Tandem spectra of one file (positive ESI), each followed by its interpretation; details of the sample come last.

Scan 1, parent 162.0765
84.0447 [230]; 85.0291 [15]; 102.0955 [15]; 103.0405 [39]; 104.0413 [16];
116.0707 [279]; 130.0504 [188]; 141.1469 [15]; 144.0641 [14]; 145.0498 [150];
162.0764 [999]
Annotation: Glutamic acid gamma methyl ester, C6H11NO4, [M+H]+, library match (level 2). SMILES COC(=O)CCC(N)C(=O)O. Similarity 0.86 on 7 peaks. Elutes at 19 s.
Peak formulas, by exact mass: 84.0447: C4H6NO+ (C2H6O3 lost); 85.0291: C4H5O2+ (C2H7NO2 lost); 116.0707: C5H10NO2+ (CH2O2 lost); 130.0504: C5H8NO3+ (CH4O lost); 145.0498: C6H9O4+ (NH3 lost); 162.0764: C6H12NO4+ (precursor)

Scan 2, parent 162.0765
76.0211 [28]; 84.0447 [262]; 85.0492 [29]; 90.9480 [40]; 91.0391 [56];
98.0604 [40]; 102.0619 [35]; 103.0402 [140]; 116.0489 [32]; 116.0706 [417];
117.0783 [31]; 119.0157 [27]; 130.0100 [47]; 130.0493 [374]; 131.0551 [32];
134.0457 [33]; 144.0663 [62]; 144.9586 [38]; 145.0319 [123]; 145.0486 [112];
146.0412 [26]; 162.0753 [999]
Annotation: Likely formula C6H11NO4 ([M+H]+, ion C6H12NO4+). Likely class: Carboxylic acids and derivatives. Elutes at 21 s.
Possible structures for C6H11NO4 [M+H]+ (probability): Glutamic acid gamma methyl ester, COC(=O)CCC(N)C(=O)O 0.30; none of these 0.70
Peak formulas, by exact mass: 84.0447: C4H6NO+ (C2H6O3 lost); 91.0391: C3H7O3+ (C3H5NO lost); 98.0604: C5H8NO+ (CH2O2 + H2O lost); 116.0706: C5H10NO2+ (CH2O2 lost); 130.0493: C5H8NO3+ (CH4O lost); 134.0457: C4H8NO4+ (C2H4 lost); 144.0663: C6H10NO3+ (H2O lost); 162.0753: C6H12NO4+ (precursor)

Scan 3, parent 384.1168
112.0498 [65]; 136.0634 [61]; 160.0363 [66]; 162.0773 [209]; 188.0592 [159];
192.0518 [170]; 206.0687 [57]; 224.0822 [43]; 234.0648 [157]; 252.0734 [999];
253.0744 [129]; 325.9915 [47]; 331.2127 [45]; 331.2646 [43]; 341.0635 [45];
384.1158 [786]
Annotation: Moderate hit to S-N6-succinyladenosine, O=C(O)CC(Nc1ncnc2c1ncn2C1OC(CO)C(O)C1O)C(=O)O; C14H17N5O8 as [M+H]+. The formula is firmer than the structure. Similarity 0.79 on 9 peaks. Elutes at 81 s.
Peak formulas, by exact mass: 188.0592: C10H8N2O2+•; 192.0518: C7H6N5O2+; 234.0648: C11H10N2O4+•; 252.0734: C9H10N5O4+; 384.1158: C14H18N5O8+ (precursor)

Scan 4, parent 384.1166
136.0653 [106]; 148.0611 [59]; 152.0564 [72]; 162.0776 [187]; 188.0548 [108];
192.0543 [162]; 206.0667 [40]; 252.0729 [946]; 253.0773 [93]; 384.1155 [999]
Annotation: Tentative: S-N6-succinyladenosine (C14H17N5O8, [M+H]+), c1nc(NC(CC(=O)O)C(=O)O)c2ncn(C3OC(CO)C(O)C3O)c2n1, or a close isomer. (Nucleosides, nucleotides, and analogues > Purine nucleosides). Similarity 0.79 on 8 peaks. Elutes at 82 s.
Peak formulas, by exact mass: 162.0776: C7H8N5+; 188.0548: C7H10NO5+; 192.0543: C9H8N2O3+•; 252.0729: C9H10N5O4+; 384.1155: C14H18N5O8+ (precursor)

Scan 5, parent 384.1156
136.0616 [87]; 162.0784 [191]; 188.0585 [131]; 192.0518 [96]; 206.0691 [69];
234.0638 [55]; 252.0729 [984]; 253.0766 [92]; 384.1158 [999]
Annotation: S-N6-succinyladenosine, C14H17N5O8, [M+H]+, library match (level 2). SMILES O=C(O)CC(Nc1ncnc2c1ncn2C1OC(CO)C(O)C1O)C(=O)O. Belongs to Nucleosides, nucleotides, and analogues / Purine nucleosides. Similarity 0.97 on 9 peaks. Elutes at 86 s.
Peak formulas, by exact mass: 162.0784: C7H8N5+; 188.0585: C10H8N2O2+•; 192.0518: C7H6N5O2+; 252.0729: C9H10N5O4+ (piece *n1cnc2c(NC(CC(=O)O)C(=O)O)ncnc21); 384.1158: C14H18N5O8+ (precursor)

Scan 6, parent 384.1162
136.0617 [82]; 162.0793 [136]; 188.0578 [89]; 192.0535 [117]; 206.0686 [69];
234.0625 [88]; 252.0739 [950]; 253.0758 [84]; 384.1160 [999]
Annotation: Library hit: S-N6-succinyladenosine; C14H17N5O8; [M+H]+; O=C(O)CC(Nc1ncnc2c1ncn2C1OC(CO)C(O)C1O)C(=O)O. (Purine nucleosides). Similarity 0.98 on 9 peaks. Elutes at 87 s.
Peak formulas, by exact mass: 162.0793: C9H10N2O+•; 188.0578: C8H6N5O+; 192.0535: C9H8N2O3+•; 252.0739: C9H10N5O4+ (piece *n1cnc2c(NC(CC(=O)O)C(=O)O)ncnc21); 384.1160: C14H18N5O8+ (precursor)

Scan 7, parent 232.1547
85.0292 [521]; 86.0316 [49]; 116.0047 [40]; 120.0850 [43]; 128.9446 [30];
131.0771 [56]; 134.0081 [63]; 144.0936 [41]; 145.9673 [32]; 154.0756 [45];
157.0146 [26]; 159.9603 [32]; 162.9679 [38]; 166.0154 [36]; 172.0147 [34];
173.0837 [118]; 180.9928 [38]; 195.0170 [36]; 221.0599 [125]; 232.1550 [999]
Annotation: Composition C11H22NO4+; not identified further. Elutes at 87 s.
Peak formulas, by exact mass: 85.0292: C4H5O2+; 232.1550: C11H22NO4+ (precursor)

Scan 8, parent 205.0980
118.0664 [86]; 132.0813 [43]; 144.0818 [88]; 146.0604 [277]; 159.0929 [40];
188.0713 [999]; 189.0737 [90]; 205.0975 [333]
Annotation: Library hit: Tryptophan; C11H12N2O2; [M+H]+; NC(Cc1c[nH]c2ccccc12)C(=O)O. The spectrum does not separate it from O=C(O)CNCc1c[nH]c2ccccc12. Belongs to Organoheterocyclic compounds > Indoles and derivatives. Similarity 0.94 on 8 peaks. Elutes at 89 s.
Peak formulas, by exact mass: 132.0813: C9H10N+ (C2H3NO2 lost); 144.0818: C10H10N+ (CH3NO2 lost); 146.0604: C9H8NO+ (C2H5NO lost); 159.0929: C10H11N2+ (CH2O2 lost); 188.0713: C11H10NO2+ (NH3 lost); 205.0975: C11H13N2O2+ (precursor)

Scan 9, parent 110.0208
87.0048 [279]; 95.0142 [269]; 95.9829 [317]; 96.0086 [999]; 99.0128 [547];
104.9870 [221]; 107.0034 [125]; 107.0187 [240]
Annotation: No annotation. Elutes at 104 s.

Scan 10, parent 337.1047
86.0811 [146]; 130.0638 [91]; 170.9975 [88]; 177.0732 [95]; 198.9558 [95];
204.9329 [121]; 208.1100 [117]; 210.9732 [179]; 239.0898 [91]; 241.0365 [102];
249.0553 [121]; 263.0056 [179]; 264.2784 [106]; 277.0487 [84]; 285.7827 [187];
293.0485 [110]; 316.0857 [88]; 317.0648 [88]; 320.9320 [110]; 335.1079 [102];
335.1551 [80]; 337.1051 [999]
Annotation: Unknown. Elutes at 106 s.

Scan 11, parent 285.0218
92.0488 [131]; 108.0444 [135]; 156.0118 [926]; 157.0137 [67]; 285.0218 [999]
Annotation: Sulfachloropyridazine, C10H9ClN4O2S, [M+H]+, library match (level 2). SMILES Nc1ccc(S(=O)(=O)Nc2ccc(Cl)nn2)cc1 Ambiguous: Sulfaclozine (Nc1ccc(S(=O)(=O)Nc2cncc(Cl)n2)cc1) fits too. Belongs to Benzenoids > Benzene and substituted derivatives. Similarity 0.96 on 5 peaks. Elutes at 145 s.
Peak formulas, by exact mass: 92.0488: C6H6N+; 108.0444: C6H6NO+; 156.0118: C6H6NO2S+; 285.0218: C10H10ClN4O2S+ (precursor)

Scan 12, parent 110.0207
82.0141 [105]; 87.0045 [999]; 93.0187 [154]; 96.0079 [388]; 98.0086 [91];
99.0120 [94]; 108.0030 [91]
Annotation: Unknown. Elutes at 158 s.

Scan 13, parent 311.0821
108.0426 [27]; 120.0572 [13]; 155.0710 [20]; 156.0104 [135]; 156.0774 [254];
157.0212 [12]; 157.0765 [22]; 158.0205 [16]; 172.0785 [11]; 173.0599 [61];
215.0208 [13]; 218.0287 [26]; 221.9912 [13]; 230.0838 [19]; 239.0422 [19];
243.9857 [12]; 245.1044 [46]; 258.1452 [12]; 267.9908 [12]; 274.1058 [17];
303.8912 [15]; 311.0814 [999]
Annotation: C12H14N4O4S, [M+H]+: Sulfadimethoxine or an isomer (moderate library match). COc1cc(NS(=O)(=O)c2ccc(N)cc2)nc(OC)n1 Could also be Sulfadoxine (COc1ncnc(NS(=O)(=O)c2ccc(N)cc2)c1OC). Belongs to Benzenoids > Benzene and substituted derivatives. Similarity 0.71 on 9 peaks. Elutes at 193 s.
Peak formulas, by exact mass: 155.0710: C8H11O3+; 156.0104: C4H4N4OS+•; 156.0774: C6H10N3O2+; 245.1044: C12H13N4O2+ (H2O2S lost); 311.0814: C12H15N4O4S+ (precursor)

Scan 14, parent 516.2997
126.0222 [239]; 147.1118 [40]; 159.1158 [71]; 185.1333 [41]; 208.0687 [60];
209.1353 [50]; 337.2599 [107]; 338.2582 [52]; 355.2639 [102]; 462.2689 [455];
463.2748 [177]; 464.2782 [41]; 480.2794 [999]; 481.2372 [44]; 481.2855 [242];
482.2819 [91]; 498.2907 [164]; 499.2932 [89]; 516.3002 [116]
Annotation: [M+H]+ of C26H45NO7S. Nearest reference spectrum taurohyocholic acid, CC(CCC(=O)NCCS(=O)(=O)O)C1CCC2C3C(O)C(O)C4CC(O)CCC4(C)C3CCC12C; the fit is partial, so an isomer is as likely. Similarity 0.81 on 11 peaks. Elutes at 214 s.
Peak formulas, by exact mass: 126.0222: C2H8NO3S+; 355.2639: C24H35O2+; 462.2689: C26H40NO4S+ (3 H2O lost); 480.2794: C26H42NO5S+ (2 H2O lost); 498.2907: C26H44NO6S+ (H2O lost); 516.3002: C26H46NO7S+ (precursor)

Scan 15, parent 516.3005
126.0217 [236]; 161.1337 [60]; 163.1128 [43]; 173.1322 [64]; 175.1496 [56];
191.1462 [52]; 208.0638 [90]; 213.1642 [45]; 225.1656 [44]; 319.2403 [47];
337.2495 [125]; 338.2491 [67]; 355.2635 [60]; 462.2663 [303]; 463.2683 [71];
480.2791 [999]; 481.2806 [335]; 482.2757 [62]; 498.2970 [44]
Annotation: [M+H]+ of C26H45NO7S: taurohyocholic acid, CC(CCC(=O)NCCS(=O)(=O)O)C1CCC2C3C(O)C(O)C4CC(O)CCC4(C)C3CCC12C, or an isomer much like it. Likely class: Steroids and steroid derivatives. Elutes at 217 s.
Possible structures for C26H45NO7S [M+H]+ (probability): taurohyocholic acid, CC(CCC(=O)NCCS(=O)(=O)O)C1CCC2C3C(O)C(O)C4CC(O)CCC4(C)C3CCC12C 0.28; CC(CCC(=O)NCCS(=O)(=O)O)C1CCC2C3CC(O)C4CC(O)CCC4(C)C3CC(O)C12C 0.07; CC(CCC(=O)NCCS(=O)(=O)O)C1CCC2C3(O)CCC4CC(O)CCC4(C)C3CC(O)C12C 0.05; none of these 0.60
Peak formulas, by exact mass: 126.0217: C2H8NO3S+; 161.1337: C12H17+; 163.1128: C11H15O+; 173.1322: C13H17+; 191.1462: C10H23OS+; 208.0638: C7H14NO4S+; 213.1642: C16H21+; 338.2491: C23H32NO+; 355.2635: C24H35O2+; 462.2663: C26H40NO4S+ (3 H2O lost); 480.2791: C26H42NO5S+ (2 H2O lost)

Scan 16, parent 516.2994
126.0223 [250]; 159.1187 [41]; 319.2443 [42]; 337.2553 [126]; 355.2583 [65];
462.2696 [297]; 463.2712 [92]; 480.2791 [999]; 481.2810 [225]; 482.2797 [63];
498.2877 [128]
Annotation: [M+H]+ of taurohyocholic acid (C26H45NO7S); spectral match. OC1CCC2(C)C(C1)C(O)C(O)C1C3CCC(C(C)CCC(=O)NCCS(=O)(=O)O)C3(C)CCC12. Belongs to Lipids and lipid-like molecules > Steroids and steroid derivatives. Elutes at 220 s.
Peak formulas, by exact mass: 126.0223: C2H8NO3S+; 337.2553: C21H37OS+; 462.2696: C26H40NO4S+ (3 H2O lost); 480.2791: C26H42NO5S+ (2 H2O lost); 498.2877: C26H44NO6S+ (H2O lost)

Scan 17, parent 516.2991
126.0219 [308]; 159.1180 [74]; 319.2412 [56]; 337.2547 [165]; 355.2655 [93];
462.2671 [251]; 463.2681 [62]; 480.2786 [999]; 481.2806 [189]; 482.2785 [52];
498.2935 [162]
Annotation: C26H45NO7S, [M+H]+: taurohyocholic acid or an isomer (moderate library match). S(=O)(=O)(O)CCNC(=O)CCC(C)C1CCC2C3C(O)C(O)C4CC(O)CCC4(C)C3CCC12C. Elutes at 221 s.
Peak formulas, by exact mass: 126.0219: C2H8NO3S+; 319.2412: C24H31+; 462.2671: C26H40NO4S+ (3 H2O lost); 480.2786: C26H42NO5S+ (2 H2O lost)

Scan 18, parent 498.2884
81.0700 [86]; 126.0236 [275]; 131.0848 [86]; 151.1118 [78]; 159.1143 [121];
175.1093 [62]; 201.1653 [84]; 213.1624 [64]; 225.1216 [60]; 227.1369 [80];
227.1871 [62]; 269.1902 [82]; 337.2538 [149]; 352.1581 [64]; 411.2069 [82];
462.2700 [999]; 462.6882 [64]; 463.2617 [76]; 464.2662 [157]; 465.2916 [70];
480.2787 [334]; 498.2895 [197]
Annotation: Composition C26H44NO6S+; not identified further. Likely class: Steroids and steroid derivatives. Possibly formed in the source. Elutes at 254 s.
Peak formulas, by exact mass: 81.0700: C6H9+; 131.0848: C10H11+; 151.1118: C10H15O+; 269.1902: C19H25O+; 337.2538: C24H33O+; 352.1581: C18H26NO4S+; 462.2700: C26H40NO4S+ (2 H2O lost); 480.2787: C26H42NO5S+ (H2O lost); 498.2895: C26H44NO6S+ (precursor)

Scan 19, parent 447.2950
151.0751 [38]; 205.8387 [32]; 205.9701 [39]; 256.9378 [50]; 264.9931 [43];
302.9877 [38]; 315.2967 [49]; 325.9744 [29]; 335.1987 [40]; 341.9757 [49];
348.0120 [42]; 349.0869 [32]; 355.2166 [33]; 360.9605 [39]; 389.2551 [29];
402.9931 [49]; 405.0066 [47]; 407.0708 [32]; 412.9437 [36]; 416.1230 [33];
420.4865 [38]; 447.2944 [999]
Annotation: Unassigned. Elutes at 259 s.

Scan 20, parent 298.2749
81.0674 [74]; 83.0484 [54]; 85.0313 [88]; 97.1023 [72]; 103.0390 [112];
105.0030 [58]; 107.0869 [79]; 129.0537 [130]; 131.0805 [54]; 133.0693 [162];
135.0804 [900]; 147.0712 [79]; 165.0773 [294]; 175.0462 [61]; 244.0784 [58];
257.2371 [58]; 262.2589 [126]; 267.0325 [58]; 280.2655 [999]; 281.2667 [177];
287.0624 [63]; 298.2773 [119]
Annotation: Composition C18H36NO2+; not identified further. Elutes at 365 s.
Peak formulas, by exact mass: 83.0484: C5H7O+; 97.1023: C7H13+; 135.0804: C9H11O+; 280.2655: C18H34NO+ (H2O lost); 298.2773: C18H36NO2+ (precursor)

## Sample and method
Sample origin: Mus musculus
Instrument: Bruker impact HD (Q-TOF)
Preparation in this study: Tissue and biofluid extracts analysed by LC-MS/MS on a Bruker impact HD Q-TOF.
Run details: material: fetal intestine; treatment: saline (vehicle control); time: embryonic day 17.5
Title: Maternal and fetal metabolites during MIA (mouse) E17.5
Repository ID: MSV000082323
